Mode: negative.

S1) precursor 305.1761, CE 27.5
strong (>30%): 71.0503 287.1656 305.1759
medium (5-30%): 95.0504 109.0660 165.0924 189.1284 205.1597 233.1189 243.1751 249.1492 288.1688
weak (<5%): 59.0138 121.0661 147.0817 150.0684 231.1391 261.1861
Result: Ion C18H25O4-, likely [M-H]- of C18H26O4; structure open. Confidence 0.99.
Peak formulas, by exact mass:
- 71.0503 = C4H7O-
- 95.0504 = C6H7O-
- 109.0660 = C7H9O- (C11H16O3 lost)
- 121.0661 = C8H9O- (C10H16O3 lost)
- 165.0924 = C10H13O2- (C8H12O2 lost)
- 189.1284 = C13H17O- (C5H8O3 lost)
- 205.1597 = C14H21O- (C4H4O3 lost)
- 233.1189 = C14H17O3- (C4H8O lost)
- 243.1751 = C17H23O- (CH2O3 lost)
- 249.1492 = C15H21O3- (C3H4O lost)
- 287.1656 = C18H23O3- (H2O lost)
- 305.1759 = precursor
Structure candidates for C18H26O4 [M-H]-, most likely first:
- CCC(O)C=CC1C(=O)C=CC1CC=CCCCCC(=O)O, p=0.09
- CCC(=O)C=CC1=C(CCCCCCCC(=O)O)C(=O)CC1 (in silico), p=0.05
- something else, p=0.86

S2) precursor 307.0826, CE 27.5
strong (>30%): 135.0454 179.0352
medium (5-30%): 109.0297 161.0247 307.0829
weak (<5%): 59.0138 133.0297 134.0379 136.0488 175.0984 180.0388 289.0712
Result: Ion C15H15O7-, likely [M-H]- of C15H16O7; structure open. Confidence 0.99.
Peak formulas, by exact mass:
- 109.0297 = C6H5O2- (C9H10O5 lost)
- 135.0454 = C8H7O2- (C7H8O5 lost)
- 161.0247 = C9H5O3- (C6H10O4 lost)
- 179.0352 = C9H7O4- (C6H8O3 lost)
- 307.0829 = precursor

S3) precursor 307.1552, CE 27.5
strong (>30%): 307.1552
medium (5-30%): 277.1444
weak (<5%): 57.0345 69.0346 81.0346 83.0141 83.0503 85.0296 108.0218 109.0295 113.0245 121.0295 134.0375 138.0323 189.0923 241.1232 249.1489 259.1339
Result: Ion C17H23O5-, likely [M-H]- of C17H24O5; structure open. Confidence 0.99.
Peak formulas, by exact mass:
- 57.0345 = C3H5O-
- 69.0346 = C4H5O-
- 81.0346 = C5H5O-
- 83.0141 = C4H3O2-
- 83.0503 = C5H7O-
- 85.0296 = C4H5O2-
- 108.0218 = C6H4O2-•
- 109.0295 = C6H5O2- (C11H18O3 lost)
- 113.0245 = C5H5O3- (C12H18O2 lost)
- 121.0295 = C7H5O2- (C10H18O3 lost)
- 134.0375 = C8H6O2-•
- 138.0323 = C7H6O3-•
- 189.0923 = C12H13O2- (C5H10O3 lost)
- 241.1232 = C16H17O2- (CH6O3 lost)
- 249.1489 = C15H21O3- (C2H2O2 lost)
- 259.1339 = C16H19O3- (CH4O2 lost)
- 277.1444 = C16H21O4- (CH2O lost)
- 307.1552 = precursor

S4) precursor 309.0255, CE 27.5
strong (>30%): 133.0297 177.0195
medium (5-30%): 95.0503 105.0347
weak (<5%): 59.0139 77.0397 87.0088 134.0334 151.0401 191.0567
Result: Ion C13H9O9-, likely [M-H]- of C13H10O9; structure open. Confidence 0.98.
Peak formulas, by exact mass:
- 77.0397 = C6H5-
- 105.0347 = C7H5O-
- 133.0297 = C8H5O2- (C5H4O7 lost)
- 177.0195 = C9H5O4- (C4H4O5 lost)
Structure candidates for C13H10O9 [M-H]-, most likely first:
- O=C(C=CC1=CC(=O)C(=O)C=C1)OC(C(=O)O)C(O)C(=O)O, p=0.31
- something else, p=0.69

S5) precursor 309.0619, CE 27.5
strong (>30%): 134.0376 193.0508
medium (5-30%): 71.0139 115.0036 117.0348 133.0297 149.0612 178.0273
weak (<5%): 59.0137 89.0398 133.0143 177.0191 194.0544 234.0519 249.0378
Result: Putatively feruloyl malate (C14H14O8, [M-H]-): COc1cc(C=CC(=O)OC(CC(=O)O)C(=O)O)ccc1O Isomers are not excluded. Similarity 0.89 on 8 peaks.
Peak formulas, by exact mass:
- 71.0139 = C3H3O2-
- 89.0398 = C7H5-
- 115.0036 = C4H3O4- (C10H10O4 lost)
- 117.0348 = C8H5O- (C6H8O7 lost)
- 133.0143 = C4H5O5- (C10H8O3 lost)
- 134.0376 = C8H6O2-•
- 149.0612 = C9H9O2- (C5H4O6 lost)
- 193.0508 = C10H9O4- (C4H4O4 lost)

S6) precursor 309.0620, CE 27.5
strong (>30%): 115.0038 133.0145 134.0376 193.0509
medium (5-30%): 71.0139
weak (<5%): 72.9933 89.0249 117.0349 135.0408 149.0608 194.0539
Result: [M-H]-, C14H14O8, COc1cc(C=CC(=O)OC(CC(=O)O)C(=O)O)ccc1O, feruloyl malate [level 2]. Belongs to Phenylpropanoids and polyketides / Cinnamic acids and derivatives. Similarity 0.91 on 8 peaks.
Peak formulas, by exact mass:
- 71.0139 = C3H3O2-
- 72.9933 = C2HO3-
- 115.0038 = C4H3O4- (C10H10O4 lost)
- 117.0349 = C8H5O- (C6H8O7 lost)
- 133.0145 = C4H5O5- (C10H8O3 lost)
- 134.0376 = C8H6O2-•
- 149.0608 = C9H9O2- (C5H4O6 lost)
- 193.0509 = C10H9O4- (C4H4O4 lost)

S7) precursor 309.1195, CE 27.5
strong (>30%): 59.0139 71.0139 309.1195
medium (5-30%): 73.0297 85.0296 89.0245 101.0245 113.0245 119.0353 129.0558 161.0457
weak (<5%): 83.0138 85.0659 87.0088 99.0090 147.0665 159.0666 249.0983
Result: Ion C12H21O9-, likely [M-H]- of C12H22O9; structure open. Confidence 0.97.
Peak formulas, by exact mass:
- 59.0139 = C2H3O2-
- 71.0139 = C3H3O2-
- 73.0297 = C3H5O2-
- 85.0296 = C4H5O2-
- 85.0659 = C5H9O-
- 89.0245 = C3H5O3-
- 101.0245 = C4H5O3-
- 113.0245 = C5H5O3- (C7H16O6 lost)
- 119.0353 = C4H7O4- (C8H14O5 lost)
- 129.0558 = C6H9O3- (C6H12O6 lost)
- 161.0457 = C6H9O5- (C6H12O4 lost)
- 249.0983 = C10H17O7- (C2H4O2 lost)
- 309.1195 = precursor

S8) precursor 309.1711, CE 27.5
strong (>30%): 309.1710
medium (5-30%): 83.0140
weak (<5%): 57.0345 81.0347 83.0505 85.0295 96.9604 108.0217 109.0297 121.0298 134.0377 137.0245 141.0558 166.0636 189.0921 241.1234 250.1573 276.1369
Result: Ion C17H25O5-, likely [M-H]- of C17H26O5; structure open. Confidence 0.96.
Peak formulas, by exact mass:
- 57.0345 = C3H5O-
- 81.0347 = C5H5O-
- 83.0140 = C4H3O2-
- 83.0505 = C5H7O-
- 85.0295 = C4H5O2-
- 108.0217 = C6H4O2-•
- 109.0297 = C6H5O2-
- 121.0298 = C7H5O2- (C10H20O3 lost)
- 134.0377 = C8H6O2-•
- 137.0245 = C7H5O3- (C10H20O2 lost)
- 141.0558 = C7H9O3- (C10H16O2 lost)
- 166.0636 = C9H10O3-•
- 189.0921 = C12H13O2- (C5H12O3 lost)
- 241.1234 = C16H17O2- (CH8O3 lost)
- 250.1573 = C15H22O3-•
- 276.1369 = C16H20O4-•
- 309.1710 = precursor
Structure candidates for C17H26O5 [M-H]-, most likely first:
- Mangnardone I, COC1CC(O)C(=O)C2=C1OC(C(C)(O)CCC=C(C)C)C2, p=0.19
- Phyllostictone E, COC1CC(O)C(=O)C2=C1OC1(C)CCC(C(C)(C)O)C1C2, p=0.12
- Guignardone I, COC1CC(O)C2=C(CC3C(C(C)(C)O)CCC3(C)O2)C1=O, p=0.03
- C=C(C)C1CCC(C)(O)C1CC1=C(O)C(OC)CC(O)C1=O (in silico), p=0.03
- something else, p=0.63

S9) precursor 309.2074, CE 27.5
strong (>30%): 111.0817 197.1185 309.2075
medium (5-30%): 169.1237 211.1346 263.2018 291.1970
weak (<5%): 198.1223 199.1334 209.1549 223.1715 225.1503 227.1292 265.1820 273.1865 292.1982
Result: Ion formula C18H29O4-; adduct and structure open. Confidence 1.00.
Peak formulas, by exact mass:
- 111.0817 = C7H11O- (C11H18O3 lost)
- 169.1237 = C10H17O2- (C8H12O2 lost)
- 197.1185 = C11H17O3- (C7H12O lost)
- 209.1549 = C13H21O2- (C5H8O2 lost)
- 211.1346 = C12H19O3- (C6H10O lost)
- 263.2018 = C17H27O2- (CH2O2 lost)
- 291.1970 = C18H27O3- (H2O lost)
- 309.2075 = precursor

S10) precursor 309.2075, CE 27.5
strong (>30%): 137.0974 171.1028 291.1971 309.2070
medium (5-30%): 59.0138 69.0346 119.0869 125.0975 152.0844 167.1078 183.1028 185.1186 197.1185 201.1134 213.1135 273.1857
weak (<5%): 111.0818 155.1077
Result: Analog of FA 18:2;O3; mass difference -18.0106, -H2O. (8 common, 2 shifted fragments) That gives C18H29O4-. The scaffold is a hypothesis. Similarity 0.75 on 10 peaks.
Peak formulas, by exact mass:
- 59.0138 = C2H3O2-
- 69.0346 = C4H5O-
- 119.0869 = C9H11- (C9H18O4 lost)
- 125.0975 = C8H13O- (C10H16O3 lost)
- 137.0974 = C9H13O- (C9H16O3 lost)
- 155.1077 = C9H15O2- (C9H14O2 lost)
- 167.1078 = C10H15O2- (C8H14O2 lost)
- 171.1028 = C9H15O3- (C9H14O lost)
- 183.1028 = C10H15O3- (C8H14O lost)
- 185.1186 = C10H17O3- (C8H12O lost)
- 201.1134 = C10H17O4- (C8H12 lost)
- 213.1135 = C11H17O4- (C7H12 lost)
- 273.1857 = C18H25O2- (2 H2O lost)
- 291.1971 = C18H27O3- (H2O lost)
- 309.2070 = precursor

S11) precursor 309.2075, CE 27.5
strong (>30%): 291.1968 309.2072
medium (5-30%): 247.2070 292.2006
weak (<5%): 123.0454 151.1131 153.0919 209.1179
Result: Ion formula C18H29O4-; adduct and structure open. Confidence 1.00.
Peak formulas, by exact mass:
- 247.2070 = C17H27O- (CH2O3 lost)
- 291.1968 = C18H27O3- (H2O lost)
- 309.2072 = precursor

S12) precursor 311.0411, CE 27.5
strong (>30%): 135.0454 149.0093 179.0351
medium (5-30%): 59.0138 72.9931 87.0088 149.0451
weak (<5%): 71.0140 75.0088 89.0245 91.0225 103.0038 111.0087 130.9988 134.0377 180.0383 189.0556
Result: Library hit: caftaric acid; C13H12O9; [M-H]-; C(=O)(C=Cc1ccc(O)c(O)c1)OC(C(=O)O)C(O)C(=O)O. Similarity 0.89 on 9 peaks.
Peak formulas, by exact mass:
- 59.0138 = C2H3O2- acetate or sugar cross-ring ion
- 72.9931 = C2HO3-
- 87.0088 = C3H3O3-
- 103.0038 = C3H3O4-
- 135.0454 = C8H7O2- (C5H4O7 lost)
- 149.0093 = C4H5O6- (C9H6O3 lost)
- 179.0351 = C9H7O4- caffeate

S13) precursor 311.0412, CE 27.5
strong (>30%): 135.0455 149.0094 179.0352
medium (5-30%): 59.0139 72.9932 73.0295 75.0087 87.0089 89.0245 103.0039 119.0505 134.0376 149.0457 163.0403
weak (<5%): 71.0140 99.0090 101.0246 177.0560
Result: Level 3: C13H12O9 | [M-H]- | caftaric acid or isomer | O=C(C=Cc1ccc(O)c(O)c1)OC(C(=O)O)C(O)C(=O)O. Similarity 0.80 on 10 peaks.
Peak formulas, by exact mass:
- 59.0139 = C2H3O2-
- 72.9932 = C2HO3-
- 87.0089 = C3H3O3-
- 103.0039 = C3H3O4-
- 135.0455 = C8H7O2- (C5H4O7 lost)
- 149.0094 = C4H5O6- (C9H6O3 lost)
- 179.0352 = C9H7O4- (C4H4O5 lost)

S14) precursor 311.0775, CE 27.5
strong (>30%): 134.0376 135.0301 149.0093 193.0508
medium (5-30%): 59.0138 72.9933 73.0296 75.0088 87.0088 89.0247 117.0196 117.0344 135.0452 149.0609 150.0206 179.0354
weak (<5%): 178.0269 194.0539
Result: Ion C14H15O8-, likely [M-H]- of C14H16O8; structure open. Likely class: Cinnamic acids and derivatives. Confidence 0.95.
Peak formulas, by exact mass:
- 59.0138 = C2H3O2-
- 72.9933 = C2HO3-
- 73.0296 = C3H5O2-
- 75.0088 = C2H3O3-
- 87.0088 = C3H3O3-
- 89.0247 = C3H5O3-
- 117.0196 = C4H5O4- (C10H10O4 lost)
- 117.0344 = C8H5O- (C6H10O7 lost)
- 134.0376 = C8H6O2-•
- 135.0301 = C4H7O5- (C10H8O3 lost)
- 135.0452 = C8H7O2- (C6H8O6 lost)
- 149.0093 = C4H5O6- (C10H10O2 lost)
- 149.0609 = C9H9O2- (C5H6O6 lost)
- 179.0354 = C9H7O4- (C5H8O4 lost)
- 193.0508 = C10H9O4- (C4H6O4 lost)
Structure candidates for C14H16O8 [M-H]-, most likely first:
- COc1cc(C=CC(=O)OC(C(=O)O)C(O)CO)ccc1O (in silico), p=0.09
- COc1cc(C=CC(=O)OC(CO)C(O)C(=O)O)ccc1O (in silico), p=0.05
- COc1cc(C=CC(=O)OCC(O)C(O)C(=O)O)ccc1O (in silico), p=0.03
- something else, p=0.83

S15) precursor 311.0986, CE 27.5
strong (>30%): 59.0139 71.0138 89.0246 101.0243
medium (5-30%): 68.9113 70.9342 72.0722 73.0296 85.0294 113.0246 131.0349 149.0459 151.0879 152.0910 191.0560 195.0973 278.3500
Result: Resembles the [M-H]- spectrum of Melibiose (OCC1OC(OCC2OC(O)C(O)C(O)C2O)C(O)C(O)C1O, m/z 341.1089); the precursor differs by -CH2O. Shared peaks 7, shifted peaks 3. Ion C11H19O10-, neutral C11H20O10. The scaffold is a hypothesis. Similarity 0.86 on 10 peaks.
Peak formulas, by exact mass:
- 59.0139 = C2H3O2-
- 71.0138 = C3H3O2-
- 73.0296 = C3H5O2-
- 85.0294 = C4H5O2-
- 89.0246 = C3H5O3-
- 101.0243 = C4H5O3-
- 113.0246 = C5H5O3- (C6H14O7 lost)
- 131.0349 = C5H7O4- (C6H12O6 lost)
- 149.0459 = C5H9O5- (C6H10O5 lost)
- 191.0560 = C7H11O6- (C4H8O4 lost)

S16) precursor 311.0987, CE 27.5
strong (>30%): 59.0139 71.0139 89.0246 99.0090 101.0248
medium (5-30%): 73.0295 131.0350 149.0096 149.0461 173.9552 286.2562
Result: Level 3: related to the [M-H]- ion of Trehalose, OCC1OC(OC2OC(CO)C(O)C(O)C2O)C(O)C(O)C1O, with -CH2O (-30.0106 Da). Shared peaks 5, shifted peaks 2. Ion C11H19O10-, neutral C11H20O10. The scaffold is a hypothesis. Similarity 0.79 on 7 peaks.
Peak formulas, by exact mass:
- 59.0139 = C2H3O2-
- 71.0139 = C3H3O2-
- 73.0295 = C3H5O2-
- 89.0246 = C3H5O3-
- 99.0090 = C4H3O3-
- 101.0248 = C4H5O3-
- 131.0350 = C5H7O4- (C6H12O6 lost)
- 149.0461 = C5H9O5- (C6H10O5 lost)

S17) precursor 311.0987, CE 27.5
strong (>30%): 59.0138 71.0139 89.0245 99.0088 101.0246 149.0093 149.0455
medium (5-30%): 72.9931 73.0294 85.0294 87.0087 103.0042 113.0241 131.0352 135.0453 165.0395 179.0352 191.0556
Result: Ion C11H19O10-, likely [M-H]- of C11H20O10; structure open. Confidence 0.92.
Peak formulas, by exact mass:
- 59.0138 = C2H3O2-
- 71.0139 = C3H3O2-
- 72.9931 = C2HO3-
- 73.0294 = C3H5O2-
- 85.0294 = C4H5O2-
- 87.0087 = C3H3O3-
- 89.0245 = C3H5O3-
- 99.0088 = C4H3O3-
- 101.0246 = C4H5O3-
- 103.0042 = C3H3O4-
- 113.0241 = C5H5O3- (C6H14O7 lost)
- 131.0352 = C5H7O4- (C6H12O6 lost)
- 135.0453 = C8H7O2- (C3H12O8 lost)
- 149.0093 = C4H5O6- (C7H14O4 lost)
- 149.0455 = C5H9O5- (C6H10O5 lost)
- 179.0352 = C9H7O4- (C2H12O6 lost)
- 191.0556 = C7H11O6- (C4H8O4 lost)
Structure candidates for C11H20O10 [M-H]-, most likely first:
- OCC1(O)COC(OCC2OC(O)C(O)C(O)C2O)C1O, p=0.11
- something else, p=0.89

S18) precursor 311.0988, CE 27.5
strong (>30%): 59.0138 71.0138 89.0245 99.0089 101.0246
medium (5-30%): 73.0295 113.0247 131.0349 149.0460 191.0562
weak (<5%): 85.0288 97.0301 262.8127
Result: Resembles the [M-H]- spectrum of Melibiose (OCC1OC(OCC2OC(O)C(O)C(O)C2O)C(O)C(O)C1O, m/z 341.1089); the precursor differs by -CH2O. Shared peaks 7, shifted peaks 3. So [M-H]- of C11H20O10. The link is tentative. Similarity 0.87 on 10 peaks.
Peak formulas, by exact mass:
- 59.0138 = C2H3O2-
- 71.0138 = C3H3O2-
- 73.0295 = C3H5O2-
- 85.0288 = C4H5O2-
- 89.0245 = C3H5O3-
- 97.0301 = C5H5O2-
- 101.0246 = C4H5O3-
- 113.0247 = C5H5O3- (C6H14O7 lost)
- 131.0349 = C5H7O4- (C6H12O6 lost)
- 149.0460 = C5H9O5- (C6H10O5 lost)
- 191.0562 = C7H11O6- (C4H8O4 lost)

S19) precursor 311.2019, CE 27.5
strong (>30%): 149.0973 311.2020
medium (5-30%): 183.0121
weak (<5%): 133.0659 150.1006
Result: Ion C21H27O2-, likely [M-H]- of C21H28O2; structure open. Confidence 1.00.
Peak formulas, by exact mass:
- 149.0973 = C10H13O- (C11H14O lost)
- 311.2020 = precursor
Structure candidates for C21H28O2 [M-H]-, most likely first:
- 4-tert-butyl-2-[(5-tert-butyl-2-hydroxyphenyl)methyl]phenol, CC(C)(C)c1ccc(O)c(Cc2cc(C(C)(C)C)ccc2O)c1, p=0.13
- Cc1ccc(C(C)C)c(O)c1Cc1c(C)ccc(C(C)C)c1O, p=0.09
- 2-tert-butyl-6-[(3-tert-butyl-2-hydroxyphenyl)methyl]phenol, CC(C)(C)c1cccc(Cc2cccc(C(C)(C)C)c2O)c1O, p=0.05
- 4-butan-2-yl-2-[(5-butan-2-yl-2-hydroxyphenyl)methyl]phenol, CCC(C)c1ccc(O)c(Cc2cc(C(C)CC)ccc2O)c1, p=0.04
- Cc1cc(Cc2cc(C)c(C(C)C)cc2O)c(O)cc1C(C)C, p=0.03
- something else, p=0.66

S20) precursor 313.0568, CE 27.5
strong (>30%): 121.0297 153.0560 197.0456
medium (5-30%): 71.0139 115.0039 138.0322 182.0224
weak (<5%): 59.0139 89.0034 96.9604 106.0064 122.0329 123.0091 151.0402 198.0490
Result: Ion C13H13O9-, likely [M-H]- of C13H14O9; structure open. Likely class: Benzene and substituted derivatives. Confidence 1.00.
Peak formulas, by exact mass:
- 71.0139 = C3H3O2-
- 115.0039 = C4H3O4- (C9H10O5 lost)
- 121.0297 = C7H5O2- (C6H8O7 lost)
- 153.0560 = C8H9O3- (C5H4O6 lost)
- 197.0456 = C9H9O5- (C4H4O4 lost)
Structure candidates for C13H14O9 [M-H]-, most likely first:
- COc1cc(C(=O)OC(CC(=O)O)C(=O)O)cc(OC)c1O (in silico), p=0.22
- something else, p=0.78

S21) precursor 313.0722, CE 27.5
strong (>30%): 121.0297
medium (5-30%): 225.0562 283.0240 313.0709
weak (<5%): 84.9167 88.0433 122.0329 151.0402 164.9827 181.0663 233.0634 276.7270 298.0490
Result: Ion C17H13O6-, likely [M-H]- of C17H14O6; structure open. Confidence 0.97.
Peak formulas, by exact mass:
- 121.0297 = C7H5O2- (C10H8O4 lost)
- 225.0562 = C14H9O3- (C3H4O3 lost)
- 313.0709 = precursor

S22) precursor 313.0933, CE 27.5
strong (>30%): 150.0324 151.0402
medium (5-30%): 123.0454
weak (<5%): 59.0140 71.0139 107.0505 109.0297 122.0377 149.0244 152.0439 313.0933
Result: Ion C14H17O8-, likely [M-H]- of C14H18O8; structure open. Confidence 0.96.
Peak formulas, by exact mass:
- 123.0454 = C7H7O2- (C7H10O6 lost)
- 150.0324 = C8H6O3-•
- 151.0402 = C8H7O3- (C6H10O5 lost)
- 313.0933 = precursor

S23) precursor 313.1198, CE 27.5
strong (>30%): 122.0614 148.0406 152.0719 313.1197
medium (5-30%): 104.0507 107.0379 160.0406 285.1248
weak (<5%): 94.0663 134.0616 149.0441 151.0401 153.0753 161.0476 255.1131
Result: Ion formula C17H17N2O4-; adduct and structure open. Confidence 1.00.
Peak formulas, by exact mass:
- 94.0663 = C6H8N-
- 104.0507 = C7H6N-
- 107.0379 = C6H5NO-•
- 122.0614 = C7H8NO- (C10H9NO3 lost)
- 148.0406 = C8H6NO2- (C9H11NO2 lost)
- 152.0719 = C8H10NO2- (C9H7NO2 lost)
- 160.0406 = C9H6NO2- (C8H11NO2 lost)
- 255.1131 = C15H15N2O2- (C2H2O2 lost)
- 285.1248 = C16H17N2O3- (CO lost)
- 313.1197 = precursor

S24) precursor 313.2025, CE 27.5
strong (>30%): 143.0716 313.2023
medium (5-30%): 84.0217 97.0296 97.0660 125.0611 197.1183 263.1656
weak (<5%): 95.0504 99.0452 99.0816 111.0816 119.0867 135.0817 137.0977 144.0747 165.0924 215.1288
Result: Ion C17H29O5-, likely [M-H]- of C17H30O5; structure open. Confidence 0.97.
Peak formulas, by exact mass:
- 97.0296 = C5H5O2-
- 97.0660 = C6H9O-
- 99.0452 = C5H7O2-
- 99.0816 = C6H11O-
- 119.0867 = C9H11- (C8H18O5 lost)
- 125.0611 = C7H9O2- (C10H20O3 lost)
- 137.0977 = C9H13O- (C8H16O4 lost)
- 143.0716 = C7H11O3- (C10H18O2 lost)
- 197.1183 = C11H17O3- (C6H12O2 lost)
- 263.1656 = C16H23O3- (CH6O2 lost)
- 313.2023 = precursor

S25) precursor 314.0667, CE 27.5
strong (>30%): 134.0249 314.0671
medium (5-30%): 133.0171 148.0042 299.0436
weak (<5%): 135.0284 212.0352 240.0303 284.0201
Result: Ion C16H12NO6-, likely [M-H]- of C16H13NO6; structure open. Confidence 0.99.
Peak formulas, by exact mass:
- 134.0249 = C7H4NO2- (C9H8O4 lost)
- 299.0436 = C15H9NO6-•
- 314.0671 = precursor

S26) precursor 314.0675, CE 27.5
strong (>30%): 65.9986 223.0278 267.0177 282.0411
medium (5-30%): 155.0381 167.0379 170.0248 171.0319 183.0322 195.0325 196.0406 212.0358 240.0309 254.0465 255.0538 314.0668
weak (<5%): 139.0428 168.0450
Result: Ion formula C16H12NO6-; adduct and structure open. Confidence 1.00.
Peak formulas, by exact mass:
- 65.9986 = C3NO-
- 254.0465 = C14H8NO4- (C2H4O2 lost)
- 255.0538 = C14H9NO4-•
- 282.0411 = C15H8NO5- (CH4O lost)
- 314.0668 = precursor

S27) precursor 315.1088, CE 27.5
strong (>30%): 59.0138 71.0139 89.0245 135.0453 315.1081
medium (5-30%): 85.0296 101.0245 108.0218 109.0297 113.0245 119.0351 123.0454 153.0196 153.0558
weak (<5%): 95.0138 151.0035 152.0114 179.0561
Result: Level 2: Hydroxytyrosol 1-O-glucoside | C14H20O8 | [M-H]- | OCC1OC(OCCc2ccc(O)c(O)c2)C(O)C(O)C1O Regioisomers cannot be ruled out by MS2. Class: Organooxygen compounds.
Peak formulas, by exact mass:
- 59.0138 = C2H3O2-
- 71.0139 = C3H3O2-
- 85.0296 = C4H5O2-
- 89.0245 = C3H5O3-
- 95.0138 = C5H3O2-
- 101.0245 = C4H5O3-
- 113.0245 = C5H5O3-
- 119.0351 = C4H7O4- (C10H12O4 lost)
- 123.0454 = C7H7O2- (C7H12O6 lost)
- 135.0453 = C8H7O2- (C6H12O6 lost)
- 153.0558 = C8H9O3- (C6H10O5 lost)
- 179.0561 = C6H11O6- (C8H8O2 lost)
- 315.1081 = precursor

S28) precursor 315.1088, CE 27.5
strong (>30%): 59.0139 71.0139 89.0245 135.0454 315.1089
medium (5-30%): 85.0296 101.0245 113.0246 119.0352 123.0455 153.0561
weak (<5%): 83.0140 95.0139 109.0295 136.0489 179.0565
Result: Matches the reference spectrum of Hydroxytyrosol 1-O-glucoside. Formula C14H20O8, ion [M-H]-, structure O1C(CO)C(O)C(O)C(O)C1OCCc1ccc(O)c(O)c1. No standard was run, so an isomer is possible. Class: Organic oxygen compounds / Organooxygen compounds.
Peak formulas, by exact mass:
- 59.0139 = C2H3O2-
- 71.0139 = C3H3O2-
- 83.0140 = C4H3O2-
- 85.0296 = C4H5O2-
- 89.0245 = C3H5O3-
- 95.0139 = C5H3O2-
- 101.0245 = C4H5O3-
- 113.0246 = C5H5O3-
- 119.0352 = C4H7O4- (C10H12O4 lost)
- 123.0455 = C7H7O2- (C7H12O6 lost)
- 135.0454 = C8H7O2- (C6H12O6 lost)
- 153.0561 = C8H9O3- (C6H10O5 lost)
- 179.0565 = C6H11O6- (C8H8O2 lost)
- 315.1089 = precursor

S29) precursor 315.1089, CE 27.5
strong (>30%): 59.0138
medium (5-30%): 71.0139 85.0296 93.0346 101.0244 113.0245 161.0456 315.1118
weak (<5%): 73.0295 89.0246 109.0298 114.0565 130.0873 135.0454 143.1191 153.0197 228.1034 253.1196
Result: Tentative: phenylglucoside (C12H16O6, [M+CH3COO]-), OCC1OC(Oc2ccccc2)C(O)C(O)C1O, or a close isomer. Belongs to Organic oxygen compounds > Organooxygen compounds. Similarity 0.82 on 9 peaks.
Peak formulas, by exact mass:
- 59.0138 = C2H3O2-
- 71.0139 = C3H3O2-
- 73.0295 = C3H5O2-
- 85.0296 = C4H5O2-
- 93.0346 = C6H5O-
- 101.0244 = C4H5O3-
- 113.0245 = C5H5O3-
- 161.0456 = C6H9O5- (C8H10O3 lost)
- 315.1118 = precursor

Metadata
Species named by the depositors: Aconitum carmichaelii
Acquired on: Q Exactive
Title: Reference metabolome of Aconitum carmichaelii, several tissues, redundant spectra removed
